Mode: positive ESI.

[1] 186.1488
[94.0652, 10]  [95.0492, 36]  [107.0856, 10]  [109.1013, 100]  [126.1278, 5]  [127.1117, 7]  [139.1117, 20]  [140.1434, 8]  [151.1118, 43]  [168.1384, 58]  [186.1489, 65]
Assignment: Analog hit: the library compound | NCC1(CC(=O)O)CC2CCC2C1 | [M+H]+ | delta +2.0157 | +H2. That gives C10H19NO2 ([M+H]+). Treat the relationship as a lead only. Observed at 3.0 min.
Assigned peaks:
94.0652 C6H8N+ (loss of C4H12O2)
95.0492 C6H7O+ (loss of C4H13NO)
107.0856 C8H11+ (loss of C2H9NO2)
109.1013 C8H13+ (loss of C2H7NO2)
127.1117 C8H15O+ (loss of C2H5NO)
151.1118 C10H15O+ (loss of H2O + NH3)
168.1384 C10H18NO+ (loss of H2O)
186.1489 C10H20NO2+ (precursor)

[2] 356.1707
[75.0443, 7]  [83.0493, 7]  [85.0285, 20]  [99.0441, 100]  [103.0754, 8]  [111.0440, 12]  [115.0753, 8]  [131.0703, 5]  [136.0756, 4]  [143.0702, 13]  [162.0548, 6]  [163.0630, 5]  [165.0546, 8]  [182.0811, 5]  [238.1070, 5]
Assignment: Composition C17H26NO7+; not identified further. Estimated probability 0.98. Observed at 3.0 min.
Assigned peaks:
75.0443 C3H7O2+
83.0493 C5H7O+
85.0285 C4H5O2+
99.0441 C5H7O2+
103.0754 C5H11O2+
111.0440 C6H7O2+
115.0753 C6H11O2+
131.0703 C6H11O3+
136.0756 C8H10NO+
143.0702 C7H11O3+
162.0548 C9H8NO2+ (loss of C8H18O5)
165.0546 C9H9O3+ (loss of C8H17NO4)
182.0811 C9H12NO3+ (loss of C8H14O4)
238.1070 C12H16NO4+ (loss of C5H10O3)

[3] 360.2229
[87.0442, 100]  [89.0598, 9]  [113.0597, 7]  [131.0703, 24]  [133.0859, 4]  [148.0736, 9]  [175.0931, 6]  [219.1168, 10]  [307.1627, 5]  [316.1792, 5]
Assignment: Composition C14H34NO9+; not identified further. Another ion of the same compound would help confirm this. Estimated probability 0.95. Observed at 3.0 min.
Assigned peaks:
87.0442 C4H7O2+
89.0598 C4H9O2+
113.0597 C6H9O2+
131.0703 C6H11O3+
133.0859 C6H13O3+

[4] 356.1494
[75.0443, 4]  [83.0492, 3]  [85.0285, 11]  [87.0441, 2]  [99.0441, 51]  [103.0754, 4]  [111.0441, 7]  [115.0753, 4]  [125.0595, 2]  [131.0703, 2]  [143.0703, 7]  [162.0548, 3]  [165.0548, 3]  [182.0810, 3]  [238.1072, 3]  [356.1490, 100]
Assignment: Composition C20H22NO5+; not identified further. Estimated probability 0.99. Observed at 3.0 min.
Assigned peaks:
75.0443 C3H7O2+
83.0492 C5H7O+
85.0285 C4H5O2+
87.0441 C4H7O2+
99.0441 C5H7O2+
103.0754 C5H11O2+
111.0441 C6H7O2+
115.0753 C6H11O2+
125.0595 C7H9O2+
131.0703 C6H11O3+
143.0703 C7H11O3+
162.0548 C9H8NO2+ (loss of C11H14O3)
165.0548 C9H9O3+ (loss of C11H13NO2)
182.0810 C9H12NO3+ (loss of C11H10O2)
238.1072 C12H16NO4+ (loss of C8H6O)
356.1490 C20H22NO5+ (precursor)

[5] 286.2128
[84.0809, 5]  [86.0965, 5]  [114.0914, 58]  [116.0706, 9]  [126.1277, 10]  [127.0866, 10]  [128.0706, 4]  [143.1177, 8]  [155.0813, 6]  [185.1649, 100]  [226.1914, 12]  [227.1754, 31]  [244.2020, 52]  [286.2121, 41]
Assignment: Likely formula C14H27N3O3 ([M+H]+, ion C14H28N3O3+). Class: Carboxylic acids and derivatives. Estimated probability 0.96. Observed at 3.1 min.
Assigned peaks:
84.0809 C5H10N+
86.0965 C5H12N+
114.0914 C6H12NO+ (loss of C8H16N2O2)
116.0706 C5H10NO2+ (loss of C9H18N2O)
126.1277 C8H16N+ (loss of C6H12N2O3)
127.0866 C6H11N2O+ (loss of C8H17NO2)
128.0706 C6H10NO2+ (loss of C8H18N2O)
143.1177 C7H15N2O+ (loss of C7H13NO2)
155.0813 C7H11N2O2+ (loss of C7H17NO)
185.1649 C10H21N2O+ (loss of C4H7NO2)
226.1914 C12H24N3O+ (loss of C2H4O2)
227.1754 C12H23N2O2+ (loss of C2H5NO)
244.2020 C12H26N3O2+ (loss of C2H2O)
286.2121 C14H28N3O3+ (precursor)
Possible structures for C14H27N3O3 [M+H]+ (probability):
CC(=O)NCCCCN(CCCCNC(C)=O)C(C)=O (in silico): 0.11
6-acetamido-N-(4-acetamidobutyl)hexanamide, CC(=O)NCCCCCC(=O)NCCCCNC(C)=O: 0.06
CC(=O)NCCCCNCCCCN(C(C)=O)C(C)=O (in silico): 0.05
none of these: 0.78

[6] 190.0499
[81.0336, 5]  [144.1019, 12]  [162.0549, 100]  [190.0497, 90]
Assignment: Likely formula C10H7NO3 ([M+H]+, ion C10H8NO3+). Estimated probability 0.92. Observed at 3.1 min.
Assigned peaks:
81.0336 C5H5O+ (loss of C5H3NO2)
162.0549 C9H8NO2+ (loss of CO)
190.0497 C10H8NO3+ (precursor)
Possible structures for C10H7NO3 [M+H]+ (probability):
Kynurenic acid, O=C(O)c1cc(=O)c2ccccc2[nH]1: 0.43
(8-hydroxyquinolin-2-yl) formate, O=COc1ccc2cccc(O)c2n1: 0.05
none of these: 0.52

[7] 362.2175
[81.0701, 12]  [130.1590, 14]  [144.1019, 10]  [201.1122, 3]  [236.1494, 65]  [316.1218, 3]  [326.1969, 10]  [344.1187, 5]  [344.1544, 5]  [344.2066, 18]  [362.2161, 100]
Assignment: Formula only (level 4): C17H31NO7, [M+H]+. Observed at 3.2 min.
Assigned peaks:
81.0701 C6H9+
130.1590 C8H20N+
144.1019 C7H14NO2+
201.1122 C10H17O4+ (loss of C7H15NO3)
236.1494 C10H22NO5+ (loss of C7H10O2)
326.1969 C17H28NO5+ (loss of 2 H2O)
344.2066 C17H30NO6+ (loss of H2O)
362.2161 C17H32NO7+ (precursor)

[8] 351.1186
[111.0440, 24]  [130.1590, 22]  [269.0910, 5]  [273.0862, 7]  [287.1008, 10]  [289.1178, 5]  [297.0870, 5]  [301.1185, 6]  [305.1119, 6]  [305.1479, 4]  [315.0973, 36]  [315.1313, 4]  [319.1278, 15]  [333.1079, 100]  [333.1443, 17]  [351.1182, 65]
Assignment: Composition C16H19N2O7+; not identified further. Estimated probability 0.90. Observed at 3.2 min.
Assigned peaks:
111.0440 C6H7O2+
273.0862 C14H13N2O4+ (loss of C2H6O3)
289.1178 C15H17N2O4+ (loss of CH2O3)
297.0870 C16H13N2O4+ (loss of 3 H2O)
315.0973 C16H15N2O5+ (loss of 2 H2O)
333.1079 C16H17N2O6+ (loss of H2O)
351.1182 C16H19N2O7+ (precursor)

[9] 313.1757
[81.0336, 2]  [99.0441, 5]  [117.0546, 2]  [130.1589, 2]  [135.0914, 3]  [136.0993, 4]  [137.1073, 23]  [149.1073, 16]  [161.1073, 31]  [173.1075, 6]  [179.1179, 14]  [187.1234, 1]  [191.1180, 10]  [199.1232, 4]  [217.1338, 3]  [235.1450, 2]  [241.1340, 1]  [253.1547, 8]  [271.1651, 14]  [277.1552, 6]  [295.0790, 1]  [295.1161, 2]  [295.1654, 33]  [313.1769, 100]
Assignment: Likely formula C15H24N2O5 ([M+H]+, ion C15H25N2O5+). Class: Benzene and substituted derivatives. Estimated probability 0.99. Observed at 3.3 min.
Assigned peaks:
81.0336 C5H5O+
99.0441 C5H7O2+
117.0546 C5H9O3+ (loss of C10H16N2O2)
130.1589 C8H20N+ (loss of C7H5NO5)
135.0914 C8H11N2+ (loss of C7H14O5)
136.0993 C8H12N2+•
137.1073 C8H13N2+ (loss of C7H12O5)
149.1073 C9H13N2+ (loss of C6H12O5)
161.1073 C10H13N2+ (loss of C5H12O5)
179.1179 C10H15N2O+ (loss of C5H10O4)
187.1234 C12H15N2+ (loss of C3H10O5)
191.1180 C11H15N2O+ (loss of C4H10O4)
199.1232 C13H15N2+ (loss of C2H10O5)
217.1338 C13H17N2O+ (loss of C2H8O4)
235.1450 C13H19N2O2+ (loss of C2H6O3)
241.1340 C15H17N2O+ (loss of H8O4)
253.1547 C13H21N2O3+ (loss of C2H4O2)
271.1651 C13H23N2O4+ (loss of C2H2O)
277.1552 C15H21N2O3+ (loss of 2 H2O)
295.1654 C15H23N2O4+ (loss of H2O)
313.1769 C15H25N2O5+ (precursor)
Possible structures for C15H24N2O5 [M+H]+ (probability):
CC(=O)Nc1cc(C)c(C)cc1NCC(O)C(O)C(O)CO (in silico): 0.21
none of these: 0.79

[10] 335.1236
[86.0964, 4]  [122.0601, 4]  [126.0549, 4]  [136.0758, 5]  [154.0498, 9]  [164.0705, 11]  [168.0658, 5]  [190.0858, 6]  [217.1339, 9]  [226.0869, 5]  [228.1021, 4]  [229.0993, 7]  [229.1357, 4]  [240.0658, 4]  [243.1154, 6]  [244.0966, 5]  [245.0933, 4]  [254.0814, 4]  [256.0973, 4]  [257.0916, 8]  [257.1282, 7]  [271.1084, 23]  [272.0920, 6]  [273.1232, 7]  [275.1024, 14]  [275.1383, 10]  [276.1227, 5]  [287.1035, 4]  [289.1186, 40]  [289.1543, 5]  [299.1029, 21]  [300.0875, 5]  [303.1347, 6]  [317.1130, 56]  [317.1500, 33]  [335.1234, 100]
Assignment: Composition C16H19N2O6+; not identified further. Estimated probability 0.95. Observed at 3.4 min.
Assigned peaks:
86.0964 C5H12N+
122.0601 C7H8NO+
126.0549 C6H8NO2+
136.0758 C8H10NO+ (loss of C8H9NO5)
154.0498 C7H8NO3+ (loss of C9H11NO3)
164.0705 C9H10NO2+ (loss of C7H9NO4)
168.0658 C8H10NO3+ (loss of C8H9NO3)
190.0858 C11H12NO2+ (loss of C5H7NO4)
217.1339 C13H17N2O+ (loss of C3H2O5)
226.0869 C14H12NO2+ (loss of C2H7NO4)
228.1021 C14H14NO2+ (loss of C2H5NO4)
240.0658 C14H10NO3+ (loss of C2H9NO3)
244.0966 C14H14NO3+ (loss of C2H5NO3)
254.0814 C15H12NO3+ (loss of CH7NO3)
256.0973 C15H14NO3+ (loss of CH5NO3)
257.0916 C14H13N2O3+ (loss of C2H6O3)
257.1282 C15H17N2O2+ (loss of CH2O4)
271.1084 C15H15N2O3+ (loss of CH2O2 + H2O)
272.0920 C15H14NO4+ (loss of CH5NO2)
273.1232 C15H17N2O3+ (loss of CH2O3)
275.1024 C14H15N2O4+ (loss of C2H4O2)
276.1227 C15H18NO4+ (loss of CHNO2)
287.1035 C15H15N2O4+ (loss of CH4O2)
289.1186 C15H17N2O4+ (loss of CH2O2)
299.1029 C16H15N2O4+ (loss of 2 H2O)
300.0875 C16H14NO5+ (loss of H2O + NH3)
317.1130 C16H17N2O5+ (loss of H2O)
335.1234 C16H19N2O6+ (precursor)

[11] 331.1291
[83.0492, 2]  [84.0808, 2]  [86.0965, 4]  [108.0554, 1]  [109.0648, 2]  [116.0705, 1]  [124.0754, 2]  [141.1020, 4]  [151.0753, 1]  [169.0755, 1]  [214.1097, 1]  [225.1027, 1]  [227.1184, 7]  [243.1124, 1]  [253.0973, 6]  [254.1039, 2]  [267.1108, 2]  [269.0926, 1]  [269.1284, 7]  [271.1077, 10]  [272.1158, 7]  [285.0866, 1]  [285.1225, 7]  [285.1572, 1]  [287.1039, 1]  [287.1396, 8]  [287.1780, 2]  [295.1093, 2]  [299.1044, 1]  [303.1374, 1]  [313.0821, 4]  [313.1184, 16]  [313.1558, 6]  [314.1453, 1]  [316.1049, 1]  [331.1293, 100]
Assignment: Best ion formula, uncertain: C17H19N2O5+. May be an in-source fragment. Estimated probability 0.54. Observed at 3.5 min.
Assigned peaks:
83.0492 C5H7O+
84.0808 C5H10N+
86.0965 C5H12N+
109.0648 C7H9O+
116.0705 C5H10NO2+
124.0754 C7H10NO+
141.1020 C7H13N2O+ (loss of C10H6O4)
151.0753 C9H11O2+ (loss of C8H8N2O3)
169.0755 C11H9N2+ (loss of C6H10O5)
225.1027 C14H13N2O+ (loss of C3H6O4)
227.1184 C14H15N2O+ (loss of C3H4O4)
243.1124 C14H15N2O2+ (loss of C3H4O3)
253.0973 C15H13N2O2+ (loss of C2H6O3)
269.0926 C15H13N2O3+ (loss of C2H6O2)
269.1284 C16H17N2O2+ (loss of CH2O3)
271.1077 C15H15N2O3+ (loss of C2H4O2)
272.1158 C15H16N2O3+•
285.0866 C15H13N2O4+ (loss of C2H6O)
285.1225 C16H17N2O3+ (loss of CH2O2)
287.1396 C16H19N2O3+ (loss of CO2)
313.1184 C17H17N2O4+ (loss of H2O)
331.1293 C17H19N2O5+ (precursor)

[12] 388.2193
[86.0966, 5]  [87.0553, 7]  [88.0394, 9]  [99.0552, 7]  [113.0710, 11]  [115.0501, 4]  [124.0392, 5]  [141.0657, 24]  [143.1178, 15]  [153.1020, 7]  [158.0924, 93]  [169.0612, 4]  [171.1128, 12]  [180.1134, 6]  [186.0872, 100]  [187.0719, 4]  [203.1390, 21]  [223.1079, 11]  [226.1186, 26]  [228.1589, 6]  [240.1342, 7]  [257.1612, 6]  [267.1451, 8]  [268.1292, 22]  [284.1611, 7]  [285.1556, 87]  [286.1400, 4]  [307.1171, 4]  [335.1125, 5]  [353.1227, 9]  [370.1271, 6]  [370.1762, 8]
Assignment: Likely formula C16H29N5O6 ([M+H]+, ion C16H30N5O6+). Class: Polypeptides. Estimated probability 0.93. Observed at 3.5 min.
Assigned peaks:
86.0966 C5H12N+
87.0553 C3H7N2O+
88.0394 C3H6NO2+
99.0552 C4H7N2O+
113.0710 C5H9N2O+
115.0501 C4H7N2O2+
124.0392 C6H6NO2+
141.0657 C6H9N2O2+
143.1178 C7H15N2O+
153.1020 C8H13N2O+
158.0924 C6H12N3O2+
169.0612 C7H9N2O3+
171.1128 C8H15N2O2+
180.1134 C9H14N3O+
186.0872 C7H12N3O3+
187.0719 C7H11N2O4+
203.1390 C9H19N2O3+ (loss of C7H11N3O3)
223.1079 C11H15N2O3+ (loss of C5H15N3O3)
226.1186 C10H16N3O3+ (loss of C6H14N2O3)
228.1589 C12H22NO3+ (loss of C4H8N4O3)
240.1342 C11H18N3O3+ (loss of C5H12N2O3)
257.1612 C11H21N4O3+ (loss of C5H9NO3)
267.1451 C12H19N4O3+ (loss of C4H11NO3)
268.1292 C12H18N3O4+ (loss of C4H12N2O2)
284.1611 C13H22N3O4+ (loss of C3H8N2O2)
285.1556 C12H21N4O4+ (loss of C4H9NO2)
286.1400 C12H20N3O5+ (loss of C4H10N2O)

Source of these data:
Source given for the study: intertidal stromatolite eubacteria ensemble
MS platform: Q Exactive
Setting: stromatolite barrage pool
Site: S10
Method: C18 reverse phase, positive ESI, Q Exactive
Material: pool water (dissolved organic matter)
Data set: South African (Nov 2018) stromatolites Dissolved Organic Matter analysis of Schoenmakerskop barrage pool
